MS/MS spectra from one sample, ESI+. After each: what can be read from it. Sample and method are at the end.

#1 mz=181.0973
181.0972 <23%> "C9H13N2O2+ precursor"
153.1387 <51%>
153.1023 <34%> "C8H13N2O+ (loss of CO)"
121.0651 <100%> "C8H9O+ (loss of CH4N2O)"
98.0968 <4%> "C6H12N+ (loss of C3HNO2)"
97.0764 <4%> "C5H9N2+ (loss of C4H4O2)"
96.0813 <14%> "C6H10N+ (loss of C3H3NO2)"
93.0704 <5%> "C7H9+ (loss of C2H4N2O2)"
86.0605 <5%> "C4H8NO+ (loss of C5H5NO)"
70.0658 <24%> "C4H8N+"
Ion formula C9H13N2O2+; adduct and structure open. Estimated probability 1.00. Retention 0.9 min.

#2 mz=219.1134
219.1119 <26%> "C12H15N2O2+ precursor"
203.1427 <5%>
201.1024 <100%> "C12H13N2O+ (loss of H2O)"
134.0600 <7%> "C8H8NO+ (loss of C4H7NO)"
120.0811 <7%> "C8H10N+ (loss of C4H5NO2)"
Ion formula C12H15N2O2+; adduct and structure open. Estimated probability 0.99. Retention 1.0 min.

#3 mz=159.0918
159.0915 <100%> "C10H11N2+ precursor"
153.9559 <5%>
146.9615 <8%>
142.0655 <6%> "C10H8N+ (loss of NH3)"
135.9453 <4%>
132.0809 <38%> "C9H10N+ (loss of HCN)"
131.0689 <12%>
130.0654 <9%> "C9H8N+ (loss of CH3N)"
128.9510 <7%>
125.9609 <2%>
118.0655 <2%> "C8H8N+ (loss of C2H3N)"
117.0572 <2%>
115.0541 <2%> "C9H7+ (loss of CH4N2)"
114.0914 <2%>
109.0483 <3%>
93.0531 <2%>
90.9481 <3%>
81.0451 <2%> "C4H5N2+ (loss of C6H6)"
72.9378 <3%>
55.9351 <13%>
Likely formula C10H10N2 ([M+H]+, ion C10H11N2+). Estimated probability 0.95. Retention 0.9 min.

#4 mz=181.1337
181.1337 <68%> "C10H17N2O+ precursor"
164.1068 <4%> "C10H14NO+ (loss of NH3)"
153.1387 <100%> "C9H17N2+ (loss of CO)"
153.1024 <68%> "C8H13N2O+ (loss of C2H4)"
121.0652 <33%> "C8H9O+ (loss of C2H8N2)"
114.0551 <5%>
111.0919 <4%> "C6H11N2+ (loss of C4H6O)"
98.0969 <7%> "C6H12N+ (loss of C4H5NO)"
97.0765 <8%> "C5H9N2+ (loss of C5H8O)"
96.0813 <29%> "C6H10N+ (loss of C4H7NO)"
86.0606 <10%> "C4H8NO+ (loss of C6H9N)"
85.0767 <6%> "C4H9N2+ (loss of C6H8O)"
79.0548 <4%> "C6H7+"
70.0658 <47%> "C4H8N+"
68.0502 <6%> "C4H6N+"
56.0503 <5%> "C3H6N+"
Ion formula C10H17N2O+; adduct and structure open. Estimated probability 1.00. Retention 0.8 min.

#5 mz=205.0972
205.0965 <14%> "C11H13N2O2+ precursor"
188.0707 <93%> "C11H10NO2+ (loss of NH3)"
176.0707 <5%>
170.0601 <6%> "C11H8NO+ (loss of H2O + NH3)"
159.0918 <11%> "C10H11N2+ (loss of CH2O2)"
146.0601 <100%> "C9H8NO+ (loss of C2H5NO)"
144.0809 <18%> "C10H10N+ (loss of CH3NO2)"
132.0808 <7%> "C9H10N+ (loss of C2H3NO2)"
118.0654 <12%> "C8H8N+ (loss of C3H5NO2)"
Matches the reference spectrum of Tryptophan. Formula C11H12N2O2, ion [M+H]+, structure NC(Cc1c[nH]c2ccccc12)C(=O)O. The spectrum does not separate it from O=C(O)CNCc1c[nH]c2ccccc12. Retention 0.8 min.

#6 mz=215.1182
215.1179 <73%> "C13H15N2O+ precursor"
197.1286 <6%>
187.1231 <100%> "C12H15N2+ (loss of CO)"
170.0966 <8%> "C12H12N+ (loss of CH3NO)"
169.1337 <11%>
160.1121 <5%> "C11H14N+ (loss of C2HNO)"
141.1024 <7%>
141.0660 <7%>
113.0712 <4%> "C5H9N2O+"
86.0970 <9%>
Ion formula C13H15N2O+; adduct and structure open. Estimated probability 0.99. Retention 0.9 min.

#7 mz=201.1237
201.1235 <26%> "C9H17N2O3+ precursor"
183.1135 <5%> "C9H15N2O2+ (loss of H2O)"
177.9569 <4%>
173.1286 <32%> "C8H17N2O2+ (loss of CO)"
173.0710 <4%>
156.1021 <14%> "C8H14NO2+ (loss of CH3NO)"
155.9745 <7%>
128.1071 <16%> "C7H14NO+ (loss of C2H3NO2)"
114.0918 <5%> "C6H12NO+ (loss of C3H5NO2)"
87.0558 <6%> "C3H7N2O+"
86.0970 <100%> "C5H12N+"
86.0607 <11%> "C4H8NO+"
70.0294 <5%> "C3H4NO+"
69.0704 <5%> "C5H9+"
60.0451 <30%> "C2H6NO+"
Ion formula C9H17N2O3+; adduct and structure open. Estimated probability 1.00. Retention 0.8 min.

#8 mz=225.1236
207.1129 <6%> "C11H15N2O2+ (loss of H2O)"
197.1285 <55%> "C10H17N2O2+ (loss of CO)"
181.1337 <11%> "C10H17N2O+ (loss of CO2)"
179.1180 <6%> "C10H15N2O+ (loss of CH2O2)"
169.1336 <19%> "C9H17N2O+ (loss of C2O2)"
153.0660 <13%> "C7H9N2O2+ (loss of C4H8O)"
141.1022 <5%> "C7H13N2O+ (loss of C4H4O2)"
141.0659 <21%> "C6H9N2O2+ (loss of C5H8O)"
129.0660 <35%> "C5H9N2O2+ (loss of C6H8O)"
125.0712 <5%> "C6H9N2O+"
113.0712 <14%> "C5H9N2O+"
98.0970 <4%> "C6H12N+"
97.0652 <14%> "C6H9O+"
96.0813 <12%> "C6H10N+"
86.0970 <100%> "C5H12N+"
86.0606 <42%> "C4H8NO+"
84.0814 <20%> "C5H10N+"
84.0450 <68%> "C4H6NO+"
81.0454 <5%> "C4H5N2+"
70.0657 <5%> "C4H8N+"
69.0705 <18%> "C5H9+"
Ion formula C11H17N2O3+; adduct and structure open. Estimated probability 0.97. Retention 0.8 min.

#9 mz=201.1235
201.1235 <41%> "C9H17N2O3+ precursor"
183.1129 <9%> "C9H15N2O2+ (loss of H2O)"
173.1286 <39%> "C8H17N2O2+ (loss of CO)"
156.1021 <9%> "C8H14NO2+ (loss of CH3NO)"
155.1181 <8%> "C8H15N2O+ (loss of CH2O2)"
141.1023 <10%> "C7H13N2O+ (loss of C2H4O2)"
128.1072 <17%> "C7H14NO+ (loss of C2H3NO2)"
126.0916 <6%> "C7H12NO+ (loss of C2H5NO2)"
114.0917 <11%> "C6H12NO+ (loss of C3H5NO2)"
87.0559 <10%> "C3H7N2O+"
86.0970 <100%> "C5H12N+"
72.0451 <4%> "C3H6NO+"
60.0451 <47%> "C2H6NO+"
Likely formula C9H16N2O3 ([M+H]+, ion C9H17N2O3+). Likely class: Carboxylic acids and derivatives. Estimated probability 0.90. Retention 0.8 min.
Possible structures (probability): CC(C)CC1N=C(O)C(CO)N=C1O as [M+H]+: 0.30; Cyclo-(Ile-Ser), CCC(C)C1NC(=O)C(CO)NC1=O as [M+H]+: 0.14; Serylleucine, CC(C)CC(NC(=O)C(N)CO)C(=O)O as [M+H-H2O]+: 0.05; none of these: 0.51

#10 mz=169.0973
169.0972 <13%> "C8H13N2O2+ precursor"
141.1023 <85%> "C7H13N2O+ (loss of CO)"
113.1076 <100%> "C6H13N2+ (loss of C2O2)"
99.0557 <39%> "C4H7N2O+ (loss of C4H6O)"
96.0813 <7%> "C6H10N+ (loss of C2H3NO2)"
86.0970 <4%> "C5H12N+ (loss of C3HNO2)"
82.0657 <14%> "C5H8N+ (loss of C3H5NO2)"
72.0814 <48%> "C4H10N+ (loss of C4H3NO2)"
70.0658 <8%> "C4H8N+ (loss of C4H5NO2)"
55.0550 <7%> "C4H7+"
Ion formula C8H13N2O2+; adduct and structure open. Estimated probability 1.00. Retention 0.9 min.
Possible structures for C8H12N2O2 [M+H]+ (probability): Cyclo-(dehydroAla-l-Val), C=C1NC(=O)C(C(C)C)NC1=O: 0.35; 3-(2-methylpropylidene)piperazine-2,5-dione, CC(C)C=C1NC(=O)CNC1=O: 0.05; Cyclo(-Ala-Pro), CC1N=C(O)C2CCCN2C1=O: 0.03; none of these: 0.57

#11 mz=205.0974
188.0707 <99%> "C11H10NO2+ (loss of NH3)"
170.0601 <7%> "C11H8NO+ (loss of H2O + NH3)"
159.0918 <10%> "C10H11N2+ (loss of CH2O2)"
146.0601 <100%> "C9H8NO+ (loss of C2H5NO)"
144.0809 <19%> "C10H10N+ (loss of CH3NO2)"
132.0810 <7%> "C9H10N+ (loss of C2H3NO2)"
118.0654 <13%> "C8H8N+ (loss of C3H5NO2)"
[M+H]+, C11H12N2O2, NC(Cc1c[nH]c2ccccc12)C(=O)O, Tryptophan [level 2] The isomer O=C(O)CNCc1c[nH]c2ccccc12 fits about as well. Retention 0.9 min.

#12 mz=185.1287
185.1287 <34%> "C9H17N2O2+ precursor"
157.1338 <29%> "C8H17N2O+ (loss of CO)"
143.0277 <6%>
140.1071 <42%> "C8H14NO+ (loss of CH3NO)"
130.0503 <6%>
117.9799 <5%>
114.0917 <19%> "C6H12NO+ (loss of C3H5NO)"
112.1124 <46%> "C7H14N+ (loss of C2H3NO2)"
98.0606 <5%> "C5H8NO+ (loss of C4H9NO)"
97.0654 <5%> "C6H9O+ (loss of C3H8N2O)"
86.0970 <88%> "C5H12N+ (loss of C4H5NO2)"
86.0606 <7%> "C4H8NO+ (loss of C5H9NO)"
84.0812 <4%> "C5H10N+"
74.0971 <100%> "C4H12N+"
72.0815 <24%> "C4H10N+"
72.0450 <7%> "C3H6NO+"
70.0658 <27%> "C4H8N+"
69.0706 <9%> "C5H9+"
57.0706 <11%> "C4H9+"
Ion formula C9H17N2O2+; adduct and structure open. Estimated probability 1.00. Retention 0.9 min.

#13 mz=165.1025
165.1024 <100%> "C9H13N2O+ precursor"
147.0918 <1%> "C9H11N2+ (loss of H2O)"
147.0551 <1%>
141.9785 <3%>
137.1075 <21%> "C8H13N2+ (loss of CO)"
137.0711 <5%> "C7H9N2O+ (loss of C2H4)"
137.0600 <1%>
119.0605 <1%> "C7H7N2+ (loss of C2H6O)"
118.9631 <1%>
114.0552 <5%>
109.0764 <1%> "C6H9N2+ (loss of C3H4O)"
95.0608 <2%> "C5H7N2+ (loss of C4H6O)"
70.0658 <3%> "C4H8N+ (loss of C5H5NO)"
68.0502 <4%> "C4H6N+ (loss of C5H7NO)"
Ion formula C9H13N2O+; adduct and structure open. Estimated probability 0.94. Retention 0.8 min.

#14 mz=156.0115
156.0116 <5%> "C6H6NO2S+ precursor"
110.0604 <32%>
108.0448 <100%> "C6H6NO+ (loss of OS)"
92.0500 <84%> "C6H6N+ (piece *c1ccc(N)cc1)"
86.0970 <9%>
68.0502 <22%> "C4H6N+ (loss of C2O2S)"
65.0393 <33%> "C5H5+ (loss of CHNO2S)"
Sulfanilic acid, Nc1ccc(S(=O)(=O)O)cc1; C6H7NO3S, [M+H-H2O]+. No standard was run. Estimated probability 0.99. Retention 0.9 min.
Possible structures for C6H7NO3S [M+H-H2O]+ (probability): Sulfanilic acid, Nc1ccc(S(=O)(=O)O)cc1: 0.99; none of these: 0.01

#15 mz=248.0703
231.0427 <6%>
156.0115 <100%> "C6H6NO2S+ (piece *S(=O)(=O)c1ccc(N)cc1)"
108.0448 <17%> "C6H6NO+"
92.0500 <9%> "C6H6N+ (piece *c1ccc(N)cc1)"
Asulam, COC(=O)NS(=O)(=O)c1ccc(N)cc1; C8H10N2O4S, [M+NH4]+. No standard was run. Estimated probability 0.97. Retention 0.9 min.
Possible structures for C8H10N2O4S [M+NH4]+ (probability): Asulam, COC(=O)NS(=O)(=O)c1ccc(N)cc1: 0.97; none of these: 0.03

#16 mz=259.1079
259.1075 <9%> "C14H15N2O3+ precursor"
241.0972 <4%> "C14H13N2O2+ (loss of H2O)"
231.1129 <16%> "C13H15N2O2+ (loss of CO)"
203.1179 <25%> "C12H15N2O+ (loss of C2O2)"
186.0914 <6%> "C12H12NO+ (loss of C2H3NO2)"
176.1071 <10%> "C11H14NO+ (loss of C3HNO2)"
153.0659 <23%> "C7H9N2O2+"
152.0581 <9%>
146.0602 <10%> "C9H8NO+"
125.0711 <100%> "C6H9N2O+"
120.0810 <12%> "C8H10N+"
107.0495 <41%> "C7H7O+"
Ion formula C14H15N2O3+; adduct and structure open. Likely class: Carboxylic acids and derivatives. Estimated probability 0.99. Retention 0.9 min.

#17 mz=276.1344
259.1077 <24%> "C14H15N2O3+ (loss of NH3)"
231.1129 <42%> "C13H15N2O2+ (loss of CH3NO)"
186.0915 <10%> "C12H12NO+ (loss of C2H6N2O2)"
120.0810 <100%> "C8H10N+"
84.0450 <27%> "C4H6NO+"
Ion formula C14H18N3O3+; adduct and structure open. Estimated probability 1.00. Retention 0.9 min.
Possible structures for C14H17N3O3 [M+H]+ (probability): Cyclo(S-Phe-S-Gln), NC(=O)CCC1NC(=O)C(Cc2ccccc2)NC1=O: 0.30; none of these: 0.70

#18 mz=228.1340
211.1078 <83%> "C10H15N2O3+ (loss of NH3)"
169.0973 <29%> "C8H13N2O2+ (loss of C2H5NO)"
141.1024 <100%> "C7H13N2O+ (loss of C3H5NO2)"
113.1077 <13%> "C6H13N2+"
113.0350 <8%> "C4H5N2O2+"
96.0813 <5%> "C6H10N+"
85.0402 <14%> "C3H5N2O+"
Likely formula C10H17N3O3 ([M+H]+, ion C10H18N3O3+). Estimated probability 0.90. Retention 0.8 min.
Possible structures for C10H17N3O3 [M+H]+ (probability): Cordycedipeptide A, CCC(C)C1NC(=O)C(CC(N)=O)NC1=O: 0.39; CC(C)CC1NC(=O)C(CC(N)=O)NC1=O: 0.20; none of these: 0.41

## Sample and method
Organism: Bacillus subtilis
Study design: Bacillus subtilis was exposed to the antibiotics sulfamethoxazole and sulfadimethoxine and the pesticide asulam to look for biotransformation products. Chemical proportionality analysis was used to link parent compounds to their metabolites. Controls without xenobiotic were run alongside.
Sample: treatment: asulam
Project: ChemProp2-Xenobiotic Metabolism
